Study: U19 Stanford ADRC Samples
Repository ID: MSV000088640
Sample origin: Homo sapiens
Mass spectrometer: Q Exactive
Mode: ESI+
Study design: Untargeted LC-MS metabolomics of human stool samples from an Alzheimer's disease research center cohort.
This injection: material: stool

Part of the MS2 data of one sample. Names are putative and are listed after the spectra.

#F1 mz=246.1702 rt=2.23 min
71.0495,0.074 [C4H7O+]
86.0965,0.154
93.0700,0.104 [C7H9+]
95.0492,0.553 [C6H7O+]
95.0856,0.106 [C7H11+]
99.0442,1.000 [C5H7O2+]
100.0475,0.058
107.0857,0.041 [C8H11+]
109.0650,0.378 [C7H9O+]
111.0806,0.044 [C7H11O+]
123.0807,0.045 [C8H11O+]
133.1015,0.234 [C10H13+]
135.0807,0.530 [C9H11O+]
136.0841,0.050
151.1120,0.328 [C10H15O+]
153.0912,0.565 [C9H13O2+]
154.0946,0.061
169.1225,0.420 [C10H17O2+]
170.1258,0.048
175.1120,0.233 [C12H15O+]
193.1228,0.468 [C12H17O2+]
194.1262,0.063
211.1332,0.684 [C12H19O3+]
212.1366,0.093
229.1437,0.058 [C12H21O4+]
#F2 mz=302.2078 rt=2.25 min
70.0654,0.063 [C4H8N+]
72.0811,0.685 [C4H10N+]
86.0966,1.000 [C5H12N+]
87.0999,0.051
118.0864,0.066 [C5H12NO2+]
125.0600,0.045 [C7H9O2+]
132.1022,0.168 [C6H14NO2+]
137.0601,0.050 [C8H9O2+]
143.1182,0.629 [C7H15N2O+]
144.0658,0.040 [C6H10NO3+]
144.1215,0.043
157.1337,0.904 [C8H17N2O+]
158.1178,0.056 [C8H16NO2+]
158.1368,0.101
171.1130,0.337 [C8H15N2O2+]
185.1289,0.306 [C9H17N2O2+]
186.1320,0.052
203.1394,0.127 [C9H19N2O3+]
231.1707,0.057 [C11H23N2O3+]
#F3 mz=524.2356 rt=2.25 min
85.0285,0.041 [C4H5O2+]
163.0754,0.074 [C10H11O2+]
167.0704,0.056 [C9H11O3+]
185.0812,0.102 [C9H13O4+]
195.1021,1.000 [C11H15O3+]
196.1054,0.121
#F4 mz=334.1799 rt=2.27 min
70.0655,0.162 [C4H8N+]
71.0495,0.055 [C4H7O+]
72.0812,0.115 [C4H10N+]
74.0604,0.058 [C3H8NO+]
81.0337,0.150 [C5H5O+]
84.0810,0.107 [C5H10N+]
85.0649,0.045 [C5H9O+]
86.0966,1.000 [C5H12N+]
87.0999,0.081
104.0531,0.050 [C4H10NS+]
120.0810,0.319 [C8H10N+]
127.0758,0.068 [C7H11O2+]
130.0867,0.043 [C6H12NO2+]
137.0601,0.128 [C8H9O2+]
142.0865,0.051 [C7H12NO2+]
142.1229,0.056 [C8H16NO+]
145.0862,0.150 [C7H13O3+]
150.0582,0.205 [C5H12NO2S+]
155.1071,0.045 [C9H15O2+]
157.1337,0.588 [C8H17N2O+]
158.1369,0.062
167.0704,0.080 [C9H11O3+]
185.1290,0.131 [C9H17N2O2+]
188.0710,0.069
188.1486,0.046
202.0980,0.063 [C11H12N3O+]
223.1078,0.111 [C11H15N2O3+]
233.1648,0.154 [C14H21N2O+]
#F5 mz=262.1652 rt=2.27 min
70.0655,0.109
81.0701,0.107 [C6H9+]
101.0599,0.061 [C5H9O2+]
116.0708,1.000
120.0810,0.810
129.0548,0.048 [C6H9O3+]
157.0761,0.152
163.1118,0.068 [C11H15O+]
167.1068,0.140 [C10H15O2+]
175.0869,0.076
179.1069,0.064 [C11H15O2+]
183.1383,0.044 [C11H19O2+]
191.1070,0.081 [C12H15O2+]
197.1177,0.096 [C11H17O3+]
201.1491,0.041 [C11H21O3+]
209.1175,0.226 [C12H17O3+]
221.0920,0.049
227.1279,0.108 [C12H19O4+]
245.1385,0.185 [C12H21O5+]
#F6 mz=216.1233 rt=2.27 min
86.0602,0.049
93.0700,0.040 [C7H9+]
95.0492,0.130 [C6H7O+]
97.0649,0.047 [C6H9O+]
99.0441,0.114 [C5H7O2+]
111.0806,0.177 [C7H11O+]
135.0807,0.099 [C9H11O+]
139.0757,0.217 [C8H11O2+]
153.0912,0.062 [C9H13O2+]
163.0755,0.146 [C10H11O2+]
181.0862,1.000 [C10H13O3+]
182.0896,0.096
183.1020,0.092
198.1492,0.122
199.0969,0.300 [C10H15O4+]
#F7 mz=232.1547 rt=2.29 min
72.0811,0.099
86.0965,0.132
95.0855,0.103 [C7H11+]
97.0649,0.206 [C6H9O+]
99.0439,0.202 [C5H7O2+]
109.0649,0.103 [C7H9O+]
111.0806,0.421 [C7H11O+]
123.0807,0.137 [C8H11O+]
125.0600,0.457 [C7H9O2+]
128.0709,0.119
139.0757,1.000 [C8H11O2+]
151.0756,0.193 [C9H11O2+]
152.0709,0.113 [C8H10NO2+]
153.0913,0.126 [C9H13O2+]
157.0861,0.305 [C8H13O3+]
158.0966,0.120
163.0751,0.105
167.0705,0.714
169.0861,0.123 [C9H13O3+]
170.1178,0.271 [C9H16NO2+]
172.1335,0.371 [C9H18NO2+]
179.1070,0.148 [C11H15O2+]
185.0810,0.228
197.0812,0.101
197.1181,0.137 [C11H17O3+]
199.0969,0.404
217.1074,0.475
232.1548,0.166 [C11H22NO4+ (precursor)]
#F8 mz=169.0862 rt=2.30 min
67.0546,0.060 [C5H7+]
71.0495,0.049 [C4H7O+]
79.0545,0.136 [C6H7+]
81.0701,0.185 [C6H9+]
95.0856,0.539 [C7H11+]
97.0649,0.103 [C6H9O+]
99.0442,0.201 [C5H7O2+]
105.0701,0.115 [C8H9+]
107.0857,0.047 [C8H11+]
109.0650,0.160 [C7H9O+]
110.0603,0.046
111.0442,0.053 [C6H7O2+]
123.0807,1.000 [C8H11O+]
124.0841,0.094
125.0600,0.163 [C7H9O2+]
127.0756,0.042 [C7H11O2+]
138.0917,0.095
151.0756,0.272 [C9H11O2+]
169.0861,0.265 [C9H13O3+ (precursor)]
#F9 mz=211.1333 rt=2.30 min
71.0495,0.107 [C4H7O+]
93.0700,0.062 [C7H9+]
95.0492,0.577 [C6H7O+]
99.0442,1.000 [C5H7O2+]
100.0475,0.058
109.0650,0.243 [C7H9O+]
133.1015,0.069 [C10H13+]
135.0807,0.130 [C9H11O+]
151.1120,0.110 [C10H15O+]
153.0912,0.264 [C9H13O2+]
169.1225,0.259 [C10H17O2+]
211.1333,0.062 [C12H19O3+ (precursor)]
#F10 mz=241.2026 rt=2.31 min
69.0702,0.110 [C5H9+]
71.0495,0.056 [C4H7O+]
86.0965,0.122 [C5H12N+]
95.0492,0.057 [C6H7O+]
95.0855,0.063 [C7H11+]
97.0649,0.075 [C6H9O+]
99.0442,0.137
107.0857,0.095 [C8H11+]
109.0650,0.077 [C7H9O+]
113.1075,0.205 [C6H13N2+]
114.0915,0.410 [C6H12NO+]
115.0867,0.071 [C5H11N2O+]
119.0857,0.068 [C9H11+]
121.0651,0.048 [C8H9O+]
121.1014,0.051 [C9H13+]
123.0807,0.124 [C8H11O+]
125.0962,0.047 [C8H13O+]
130.0866,0.227
131.1182,0.207 [C6H15N2O+]
137.0964,0.065 [C9H13O+]
149.0963,0.109
156.1133,0.393 [C7H14N3O+]
165.0912,0.080
173.1398,0.222 [C7H17N4O+]
195.1496,0.105 [C11H19N2O+]
205.1228,0.064
207.1383,0.128
241.2024,1.000 [C12H25N4O+ (precursor)]
#F11 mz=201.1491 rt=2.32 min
55.0548,0.074 [C4H7+]
67.0546,0.097 [C5H7+]
71.0494,0.550 [C4H7O+]
73.0651,0.516 [C4H9O+]
81.0701,0.199 [C6H9+]
85.0650,0.130 [C5H9O+]
93.0700,0.408 [C7H9+]
95.0856,0.688 [C7H11+]
97.0649,1.000 [C6H9O+]
98.0683,0.083
99.0441,0.128 [C5H7O2+]
99.0805,0.671 [C6H11O+]
105.0700,0.236 [C8H9+]
107.0857,0.099 [C8H11+]
109.1014,0.098 [C8H13+]
111.0806,0.103 [C7H11O+]
123.0806,0.092 [C8H11O+]
123.1171,0.076 [C9H15+]
131.9746,0.078
137.0964,0.119 [C9H13O+]
137.1329,0.178 [C10H17+]
147.1171,0.137 [C11H15+]
153.1276,0.158 [C10H17O+]
165.0908,0.085
165.1276,0.159 [C11H17O+]
183.1018,0.113
183.1383,0.599 [C11H19O2+]
184.1417,0.080
#F12 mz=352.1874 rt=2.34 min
70.0655,0.313 [C4H8N+]
72.0812,0.120 [C4H10N+]
84.0809,0.189 [C5H10N+]
86.0966,0.903 [C5H12N+]
87.0999,0.200
95.0492,0.082 [C6H7O+]
116.0707,0.121 [C5H10NO2+]
120.0810,0.724 [C8H10N+]
121.0650,0.236 [C8H9O+]
121.0843,0.299
130.0866,0.101 [C6H12NO2+]
132.1023,0.125 [C6H14NO2+]
136.0761,0.860 [C8H10NO+]
137.0793,0.135
138.0916,0.098 [C8H12NO+]
140.0685,0.096
142.0478,0.095
143.1183,0.177 [C7H15N2O+]
177.1026,0.108 [C10H13N2O+]
193.0977,1.000 [C10H13N2O2+]
194.1011,0.087
194.1160,0.115
221.0926,0.183 [C11H13N2O3+]
234.1681,0.177
238.1267,0.090
241.1160,0.445
253.1522,0.122
295.1205,0.140
#F13 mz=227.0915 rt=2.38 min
55.0183,0.065 [C3H3O+]
73.0287,0.458 [C3H5O2+]
95.0492,0.060 [C6H7O+]
123.0442,0.129 [C7H7O2+]
140.0471,0.487 [C7H8O3+•]
141.0504,0.048
155.0704,1.000 [C8H11O3+]
156.0737,0.094
167.0704,0.040 [C9H11O3+]
181.0498,0.957 [C9H9O4+]
182.0532,0.095
209.0811,0.279 [C11H13O4+]
227.0915,0.230 [C11H15O5+ (precursor)]
#F14 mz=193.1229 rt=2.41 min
58.0656,0.060
67.0547,0.053 [C5H7+]
79.0545,0.048 [C6H7+]
81.0701,0.050 [C6H9+]
91.0543,0.197 [C7H7+]
93.0699,0.069 [C7H9+]
105.0700,0.150 [C8H9+]
107.0857,0.051 [C8H11+]
119.0858,0.052 [C9H11+]
131.0859,0.089 [C10H11+]
133.0650,0.072 [C9H9O+]
133.1015,1.000 [C10H13+]
134.1048,0.114
135.0444,0.169 [C8H7O2+]
135.0807,0.040 [C9H11O+]
147.1172,0.121 [C11H15+]
149.0963,0.083 [C10H13O+]
175.1121,0.179 [C12H15O+]
193.1229,0.205 [C12H17O2+ (precursor)]
#F15 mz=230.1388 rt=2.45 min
70.0655,0.352
71.0494,0.375 [C4H7O+]
72.0811,0.467
81.0702,0.304 [C6H9+]
86.0967,0.306
95.0494,0.307 [C6H7O+]
95.0858,0.302 [C7H11+]
99.0441,0.620 [C5H7O2+]
107.0857,0.439 [C8H11+]
109.0652,0.298 [C7H9O+]
111.0805,0.345 [C7H11O+]
125.0599,0.378 [C7H9O2+]
133.1015,0.822 [C10H13+]
135.0806,0.380 [C9H11O+]
149.0966,0.285 [C10H13O+]
151.1120,0.587 [C10H15O+]
153.0911,0.770 [C9H13O2+]
155.1069,0.438 [C9H15O2+]
158.0966,0.714 [C11H12N+]
167.1069,0.491 [C10H15O2+]
172.1337,0.312 [C9H18NO2+]
177.0913,0.946 [C11H13O2+]
179.1069,0.805
188.0695,0.353
195.1021,1.000 [C11H15O3+]
197.1177,0.734
213.1124,0.427 [C11H17O4+]
215.1282,0.427
#F16 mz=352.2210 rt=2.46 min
60.0449,0.060 [C2H6NO+]
70.0655,0.037 [C4H8N+]
72.0811,0.413 [C4H10N+]
84.0809,0.040 [C5H10N+]
86.0966,0.134 [C5H12N+]
87.0554,0.068 [C3H7N2O+]
98.0966,0.171 [C6H12N+]
114.0916,0.066 [C6H12NO+]
120.0810,0.211 [C8H10N+]
129.1025,0.039 [C6H13N2O+]
132.1021,0.051 [C6H14NO2+]
136.0761,0.359 [C8H10NO+]
140.0684,0.079 [C5H11NNaO2+]
150.0526,0.076 [C6H9NNaO2+]
154.0840,0.141 [C6H13NNaO2+]
159.1129,0.792 [C7H15N2O2+]
160.1162,0.052
166.0865,0.219 [C9H12NO2+]
187.1081,0.223 [C8H15N2O3+]
193.0977,0.316 [C10H13N2O2+]
194.1009,0.033
207.1129,0.044
221.0921,0.034
239.1367,0.421 [C10H20N2NaO3+]
240.1403,0.051
253.1183,0.114
253.1526,0.082 [C11H22N2NaO3+]
352.2209,1.000 [C16H31N3NaO4+ (precursor)]
#F17 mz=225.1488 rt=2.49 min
71.0494,0.146 [C4H7O+]
93.0700,0.358 [C7H9+]
95.0492,0.206 [C6H7O+]
95.0855,0.162 [C7H11+]
97.0649,0.259 [C6H9O+]
99.0442,0.387 [C5H7O2+]
107.0856,0.238 [C8H11+]
109.0650,0.235 [C7H9O+]
109.1014,0.162 [C8H13+]
111.0806,0.194 [C7H11O+]
119.0858,0.386 [C9H11+]
121.0650,0.263 [C8H9O+]
121.1014,0.329 [C9H13+]
123.0806,0.471 [C8H11O+]
125.0964,0.195 [C8H13O+]
137.0964,0.148 [C9H13O+]
139.0757,1.000 [C8H11O2+]
143.1068,0.199 [C8H15O2+]
149.0963,0.522 [C10H13O+]
161.0962,0.138 [C11H13O+]
161.1324,0.232 [C12H17+]
164.0708,0.207
165.0547,0.252
165.1277,0.145 [C11H17O+]
189.1277,0.150 [C13H17O+]
199.0869,0.148
207.1383,0.393 [C13H19O2+]
225.1486,0.193 [C13H21O3+ (precursor)]
#F18 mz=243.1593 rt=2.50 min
71.0495,0.307 [C4H7O+]
81.0701,0.255 [C6H9+]
85.0649,0.213 [C5H9O+]
86.0966,0.272
95.0492,0.342 [C6H7O+]
97.0649,0.327 [C6H9O+]
99.0441,0.458 [C5H7O2+]
101.0598,0.409 [C5H9O2+]
107.0857,0.442 [C8H11+]
109.0650,0.465 [C7H9O+]
109.1014,0.581 [C8H13+]
119.0858,0.295 [C9H11+]
121.0650,0.320 [C8H9O+]
121.1014,0.293 [C9H13+]
123.0806,0.436 [C8H11O+]
125.0964,0.428 [C8H13O+]
127.0755,0.244 [C7H11O2+]
135.0808,0.211
137.0964,0.268 [C9H13O+]
139.0757,0.693 [C8H11O2+]
143.1069,0.395 [C8H15O2+]
149.0963,1.000 [C10H13O+]
161.0962,0.290 [C11H13O+]
167.1068,0.406 [C10H15O2+]
189.0914,0.213
189.1278,0.300 [C13H17O+]
207.1382,0.974 [C13H19O2+]
225.1486,0.495 [C13H21O3+]
#F19 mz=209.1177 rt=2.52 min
69.0703,0.105 [C5H9+]
71.0495,0.215 [C4H7O+]
79.0545,0.146 [C6H7+]
91.0543,0.070 [C7H7+]
93.0700,0.196 [C7H9+]
99.0442,0.064 [C5H7O2+]
105.0700,0.144 [C8H9+]
107.0493,0.077 [C7H7O+]
107.0857,0.327 [C8H11+]
109.0650,0.054 [C7H9O+]
119.0858,0.078 [C9H11+]
121.0650,0.299 [C8H9O+]
121.1014,0.219 [C9H13+]
125.0600,0.047 [C7H9O2+]
131.0859,1.000 [C10H11+]
132.0892,0.119
133.1015,0.049 [C10H13+]
145.1015,0.356 [C11H13+]
146.1048,0.045
149.0600,0.055 [C9H9O2+]
149.0964,0.701 [C10H13O+]
150.0996,0.079
151.1120,0.041 [C10H15O+]
153.0548,0.107 [C8H9O3+]
153.0912,0.068 [C9H13O2+]
163.1119,0.243 [C11H15O+]
191.1070,0.289 [C12H15O2+]
209.1176,0.453 [C12H17O3+ (precursor)]
#F20 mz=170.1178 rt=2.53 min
55.0548,0.399 [C4H7+]
57.0704,0.091 [C4H9+]
67.0546,0.260 [C5H7+]
69.0339,0.120 [C4H5O+]
69.0702,0.117 [C5H9+]
71.0495,0.091 [C4H7O+]
79.0545,0.381 [C6H7+]
81.0701,0.166 [C6H9+]
83.0857,0.697 [C6H11+]
86.0602,0.130 [C4H8NO+]
93.0700,0.282 [C7H9+]
95.0856,0.144 [C7H11+]
97.1013,1.000 [C7H13+]
100.1122,0.141 [C6H14N+]
107.0857,0.953 [C8H11+]
109.1014,0.132 [C8H13+]
110.0602,0.109 [C6H8NO+]
110.0966,0.118 [C7H12N+]
111.0807,0.176 [C7H11O+]
124.1124,0.448 [C8H14N+]
125.0964,0.956 [C8H13O+]
126.0996,0.090
135.0807,0.423 [C9H11O+]
138.0917,0.293 [C8H12NO+]
142.1230,0.292 [C8H16NO+]
152.1072,0.149 [C9H14NO+]
153.0912,0.231 [C9H13O2+]
170.1178,0.813 [C9H16NO2+ (precursor)]
#F21 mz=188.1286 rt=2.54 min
55.0547,0.053 [C4H7+]
67.0546,0.056 [C5H7+]
71.0494,0.048 [C4H7O+]
79.0544,0.071 [C6H7+]
81.0701,0.065 [C6H9+]
83.0857,0.134 [C6H11+]
93.0700,0.074 [C7H9+]
95.0856,0.062 [C7H11+]
97.1013,0.205 [C7H13+]
107.0857,0.246 [C8H11+]
110.0603,0.041 [C6H8NO+]
110.0966,0.203 [C7H12N+]
111.0806,0.079 [C7H11O+]
123.0807,0.083 [C8H11O+]
124.1124,0.087 [C8H14N+]
125.0964,0.309 [C8H13O+]
135.0807,0.214 [C9H11O+]
138.0917,0.491 [C8H12NO+]
140.1073,0.055 [C8H14NO+]
142.1229,0.165 [C8H16NO+]
152.1072,0.114 [C9H14NO+]
153.0912,0.193 [C9H13O2+]
156.1021,0.189 [C8H14NO2+]
170.1177,1.000 [C9H16NO2+]
171.1017,0.041 [C9H15O3+]
171.1211,0.100
#F22 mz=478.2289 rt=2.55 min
57.0340,0.054 [C3H5O+]
69.0339,0.361 [C4H5O+]
85.0286,0.311 [C4H5O2+]
86.0966,0.044
87.0442,0.408 [C4H7O2+]
97.0285,0.609 [C5H5O2+]
107.0493,0.682 [C7H7O+]
108.0526,0.045
115.0392,1.000 [C5H7O3+]
116.0426,0.049
127.0392,0.088 [C6H7O3+]
131.0495,0.065 [C9H7O+]
133.0499,0.615 [C5H9O4+]
145.0499,0.108 [C6H9O4+]
149.0600,0.332 [C9H9O2+]
149.0963,0.314 [C10H13O+]
150.0763,0.151 [C5H12NO4+]
173.0600,0.082 [C11H9O2+]
173.0964,0.139 [C12H13O+]
185.0965,0.050 [C13H13O+]
191.1070,0.118 [C12H15O2+]
203.0707,0.115 [C12H11O3+]
215.1069,0.083 [C14H15O2+]
233.1174,0.060 [C14H17O3+]
245.1173,0.120 [C15H17O3+]

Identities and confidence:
F1 (246.1702): Composition C12H24NO4+; not identified further.
F2 (302.2078): Ion C14H28N3O4+, likely [M+H]+ of C14H27N3O4; structure open.
F3 (524.2356): Ion C22H38NO13+, likely [M+NH4]+ of C22H34O13; structure open.
F4 (334.1799): Ion C14H28N3O4S+, likely [M+H]+ of C14H27N3O4S; structure open.
F5 (262.1652): Composition C12H24NO5+; not identified further.
F6 (216.1233): Composition C10H18NO4+; not identified further.
F7 (232.1547): Composition C11H22NO4+; not identified further.
F8 (169.0862): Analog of Terrein (CCCC1CC(=O)C(=O)C1=O); mass difference +14.0157, +CH2. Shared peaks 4, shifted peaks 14. Ion C9H13O3+, neutral C9H12O3. The link is tentative.
F9 (211.1333): Composition C12H19O3+; not identified further.
F10 (241.2026): Ion C12H25N4O+, likely [M+H]+ of C12H24N4O; structure open. Likely class: Carboxylic acids and derivatives.
Possible structures for C12H24N4O [M+H]+ (probability): CC(=O)NCCCCNC(N)=NCC=C(C)C (0.44) | CC(=O)NCCCCN(CC=C(C)C)C(=N)N (0.15) | not listed (0.41)
F11 (201.1491): Composition C11H21O3+; not identified further.
F12 (352.1874): Ion C17H26N3O5+, likely [M+H]+ of C17H25N3O5; structure open.
F13 (227.0915): Ion C11H15O5+, likely [M+H]+ of C11H14O5; structure open. Likely class: Organooxygen compounds.
Possible structures for C11H14O5 [M+H]+ (probability): COc1cc(C(=O)CCO)cc(OC)c1O (0.44) | COc1cc(C(=O)CCO)cc(CO)c1O (0.03) | not listed (0.53)
F14 (193.1229): Composition C12H17O2+; not identified further.
F15 (230.1388): Composition C11H20NO4+; not identified further.
F16 (352.2210): Ion C16H31N3NaO4+, likely [M+Na]+ of C16H31N3O4; structure open.
F17 (225.1488): Composition C13H21O3+; not identified further.
F18 (243.1593): Precursor ion composition C13H23O4+; no structure assigned.
F19 (209.1177): Composition C12H17O3+; not identified further.
F20 (170.1178): Composition C9H16NO2+; not identified further.
F21 (188.1286): Ion C9H18NO3+, likely [M+H]+ of C9H17NO3; structure open. Likely class: Fatty Acyls.
Possible structures for C9H17NO3 [M+H]+ (probability): 9-amino-9-oxononanoic acid, NC(=O)CCCCCCCC(=O)O (0.52) | 8-amino-7-oxononanoic acid, CC(N)C(=O)CCCCCC(=O)O (0.07) | 8-amino-2-methyl-8-oxooctanoic acid, CC(CCCCCC(N)=O)C(=O)O (0.05) | not listed (0.36)
F22 (478.2289): Level 2: C21H32O11 | [M+NH4]+ | CC(CCc1ccc(O)cc1)OC1OC(COC2OCC(O)(CO)C2O)C(O)C(O)C1O Isomers are not excluded. Belongs to Fatty Acyls.
